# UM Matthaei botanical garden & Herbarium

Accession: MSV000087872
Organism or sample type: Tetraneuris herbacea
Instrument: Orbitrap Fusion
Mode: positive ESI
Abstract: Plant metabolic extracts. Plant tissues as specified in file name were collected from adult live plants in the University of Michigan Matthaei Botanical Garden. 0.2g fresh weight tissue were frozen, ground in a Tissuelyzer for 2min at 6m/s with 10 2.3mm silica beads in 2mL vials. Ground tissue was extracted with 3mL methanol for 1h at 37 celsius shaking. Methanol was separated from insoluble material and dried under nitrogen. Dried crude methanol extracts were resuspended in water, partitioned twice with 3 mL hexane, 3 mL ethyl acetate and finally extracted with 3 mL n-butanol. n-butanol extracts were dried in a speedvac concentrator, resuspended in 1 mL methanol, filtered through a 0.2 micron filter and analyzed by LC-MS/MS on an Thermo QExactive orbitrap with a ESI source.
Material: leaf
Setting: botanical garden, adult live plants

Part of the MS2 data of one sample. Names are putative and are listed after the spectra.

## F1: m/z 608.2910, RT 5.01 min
85.0290 (1093) "C4H5O2+"
97.0287 (641) "C5H5O2+"
105.0189 (1940) "C3H5O4+"
119.0854 (1805) "C9H11+"
127.0388 (1933) "C6H7O3+"
133.1012 (2820) "C10H13+"
135.1173 (746) "C10H15+"
145.0496 (1099) "C6H9O4+"
147.0437 (708) "C9H7O2+"
175.1480 (9999) "C13H19+"
193.1584 (3811) "C13H21O+"
199.0602 (975) "C9H11O5+"
211.1691 (4016) "C13H23O2+"
231.0496 (1147) "C9H11O7+"
233.0648 (773) "C9H13O7+"
241.0715 (673) "C11H13O6+"
273.0600 (740) "C11H13O8+"
363.0906 (864)
## F2: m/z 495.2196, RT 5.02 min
227.0523 (582) "C8H12NaO6+"
255.1352 (283)
273.1458 (1417) "C15H22NaO3+"
291.1563 (9999) "C15H24NaO4+"
495.2203 (6308) "C23H36NaO10+ (precursor)"
## F3: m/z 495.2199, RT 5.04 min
227.0525 (561) "C8H12NaO6+"
255.1350 (317)
273.1458 (1246) "C15H22NaO3+"
291.1563 (9999) "C15H24NaO4+"
459.1276 (308)
495.2197 (6591) "C23H36NaO10+ (precursor)"
## F4: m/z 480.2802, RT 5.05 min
85.0290 (5156) "C4H5O2+"
95.0859 (1716) "C7H11+"
97.0289 (2452) "C5H5O2+"
105.0186 (8544) "C3H5O4+"
109.1014 (3257) "C8H13+"
123.1170 (5268) "C9H15+"
127.0391 (8568) "C6H7O3+"
135.1170 (2929) "C10H15+"
137.1324 (2700) "C10H17+"
141.1272 (4401) "C9H17O+"
145.0496 (6708) "C6H9O4+"
153.1273 (7680) "C10H17O+"
171.1378 (9999) "C10H19O2+"
179.1793 (6869) "C13H23+"
197.1900 (5717) "C13H25O+"
231.0499 (3474) "C9H11O7+"
247.1171 (3337) "C11H19O6+"
249.0607 (2208) "C9H13O8+"
## F5: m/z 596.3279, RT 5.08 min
57.0707 (3901) "C4H9+"
81.0704 (1903) "C6H9+"
85.0288 (1732) "C4H5O2+"
85.0653 (2871) "C5H9O+"
93.0702 (3462) "C7H9+"
95.0858 (1112) "C7H11+"
97.0287 (2531) "C5H5O2+"
97.0652 (7690) "C6H9O+"
107.0858 (3178) "C8H11+"
109.1014 (1736) "C8H13+"
127.0391 (2946) "C6H7O3+"
135.1168 (9999) "C10H15+"
137.1326 (1383) "C10H17+"
145.0495 (6264) "C6H9O4+"
153.1272 (5253) "C10H17O+"
171.1377 (1438) "C10H19O2+"
229.1071 (1482) "C11H17O5+"
247.1173 (6445) "C11H19O6+"
## F6: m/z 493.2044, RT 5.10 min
227.0525 (691) "C8H12NaO6+"
253.1196 (2096) "C15H18NaO2+"
271.1302 (213)
289.1407 (9999) "C15H22NaO4+"
347.0757 (4121) "C15H16NaO8+"
493.2038 (7397) "C23H34NaO10+ (precursor)"
## F7: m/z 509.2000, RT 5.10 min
217.0832 (1144) "C11H14NaO3+"
227.0522 (2312) "C8H12NaO6+"
230.0918 (738)
245.1146 (2903) "C13H18NaO3+"
269.1148 (796) "C15H18NaO3+"
281.1011 (967)
287.1252 (2229) "C15H20NaO4+"
305.1359 (9999) "C15H22NaO5+"
339.1048 (2898) "C14H20NaO8+"
340.1122 (1727) "C14H21NaO8+•"
347.0761 (5444)
372.1025 (1271) "C14H21NaO10+•"
434.1528 (1484)
449.1776 (4724) "C21H30NaO9+ (loss of C2H4O2)"
463.1566 (696) "C21H28NaO10+ (loss of C2H6O)"
475.1944 (762)
491.1888 (737) "C23H32NaO10+ (loss of H2O)"
509.1985 (8085) "C23H34NaO11+ (precursor)"
## F8: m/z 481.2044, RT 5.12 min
233.1512 (654) "C13H22NaO2+"
271.0419 (126)
377.1923 (173) "C19H30NaO6+"
395.2036 (1154) "C19H32NaO7+ (loss of C3H2O3)"
419.2017 (312)
437.2140 (4228) "C21H34NaO8+ (loss of CO2)"
481.2039 (9999) "C22H34NaO10+ (precursor)"
## F9: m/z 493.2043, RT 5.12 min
227.0520 (795) "C8H12NaO6+"
247.1335 (439) "C15H19O3+"
253.1199 (2165) "C15H18NaO2+"
271.1302 (1144) "C15H20NaO3+"
289.1408 (9999) "C15H22NaO4+"
331.0810 (680)
347.0759 (2157) "C15H16NaO8+"
493.2037 (7924) "C23H34NaO10+ (precursor)"
## F10: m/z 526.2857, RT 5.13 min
81.0704 (747) "C6H9+"
85.0289 (717) "C4H5O2+"
95.0859 (1221) "C7H11+"
97.0288 (510) "C5H5O2+"
115.0390 (447) "C5H7O3+"
119.0857 (440)
127.0390 (418)
133.0495 (1493) "C5H9O4+"
133.1012 (453) "C10H13+"
137.1325 (539) "C10H17+"
145.0495 (654)
151.0601 (379)
161.1323 (4772) "C12H17+"
179.1429 (9999) "C12H19O+"
197.1534 (4287) "C12H21O2+"
215.1639 (1274)
311.1849 (2156)
329.1954 (1488) "C17H29O6+"
## F11: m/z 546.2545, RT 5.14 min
69.0341 (228)
81.0340 (500) "C5H5O+"
97.0287 (496) "C5H5O2+"
99.0444 (220)
108.0446 (425)
109.0286 (5981) "C6H5O2+"
127.0389 (2580) "C6H7O3+"
139.0389 (401) "C7H7O3+"
169.0493 (1297) "C8H9O4+"
187.0599 (3110) "C8H11O5+"
187.1115 (1489) "C13H15O+"
201.1271 (522) "C14H17O+"
205.1221 (1944) "C13H17O2+"
229.0705 (572) "C10H13O6+"
229.1219 (871) "C15H17O2+"
247.0811 (807) "C10H15O7+"
247.1325 (9999) "C15H19O3+"
265.1430 (3923) "C15H21O4+"
## F12: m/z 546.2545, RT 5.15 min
69.0341 (300)
81.0340 (450) "C5H5O+"
97.0288 (475) "C5H5O2+"
108.0446 (477)
109.0286 (6044) "C6H5O2+"
127.0390 (2729) "C6H7O3+"
139.0388 (386)
169.0493 (1349) "C8H9O4+"
187.0599 (3095) "C8H11O5+"
187.1115 (1483) "C13H15O+"
201.1273 (511) "C14H17O+"
205.1221 (1925) "C13H17O2+"
229.0707 (674) "C10H13O6+"
229.1219 (841) "C15H17O2+"
247.0807 (832) "C10H15O7+"
247.1326 (9999) "C15H19O3+"
265.1431 (4106) "C15H21O4+"

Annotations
F1 (608.2910): C27H46NO14+; most likely C27H42O14 as [M+NH4]+. No structure assigned. Estimated probability 0.98.
F2 (495.2196): C23H36NaO10+; most likely C23H36O10 as [M+Na]+. No structure assigned.
F3 (495.2199): C23H36NaO10+; most likely C23H36O10 as [M+Na]+. No structure assigned. Estimated probability 0.99.
F4 (480.2802): C22H42NO10+; most likely C22H38O10 as [M+NH4]+. No structure assigned. Estimated probability 0.94.
F5 (596.3279): C27H50NO13+; most likely C27H46O13 as [M+NH4]+. No structure assigned.
F6 (493.2044): The ion is C23H34NaO10+.
F7 (509.2000): C23H34NaO11+; most likely C23H34O11 as [M+Na]+. No structure assigned. Estimated probability 0.99.
F8 (481.2044): C22H34NaO10+; most likely C22H34O10 as [M+Na]+. No structure assigned. Estimated probability 0.97.
Chance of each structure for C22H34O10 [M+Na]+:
  CC1=CC(=O)CC(C)(C)C1CCC(C)OC1OC(COC(=O)CC(=O)O)C(O)C(O)C1O, p=0.35
  other, p=0.65
F9 (493.2043): C23H34NaO10+; most likely C23H34O10 as [M+Na]+. No structure assigned. Estimated probability 0.96.
F10 (526.2857): Level 3: related to the [M+NH4]+ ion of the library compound, CC(C=CC1(O)C(C)CC(=O)CC1(C)C)OC1OC(COC2OCC(O)C(O)C2O)C(O)C(O)C1O, with -C (-12.0000 Da). 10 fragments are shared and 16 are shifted. So [M+NH4]+ of C23H40O12. The link is tentative.
F11 (546.2545): C25H40NO12+; most likely C25H36O12 as [M+NH4]+. No structure assigned. Estimated probability 0.99.
F12 (546.2545): C25H40NO12+; most likely C25H36O12 as [M+NH4]+. No structure assigned. Estimated probability 0.99.
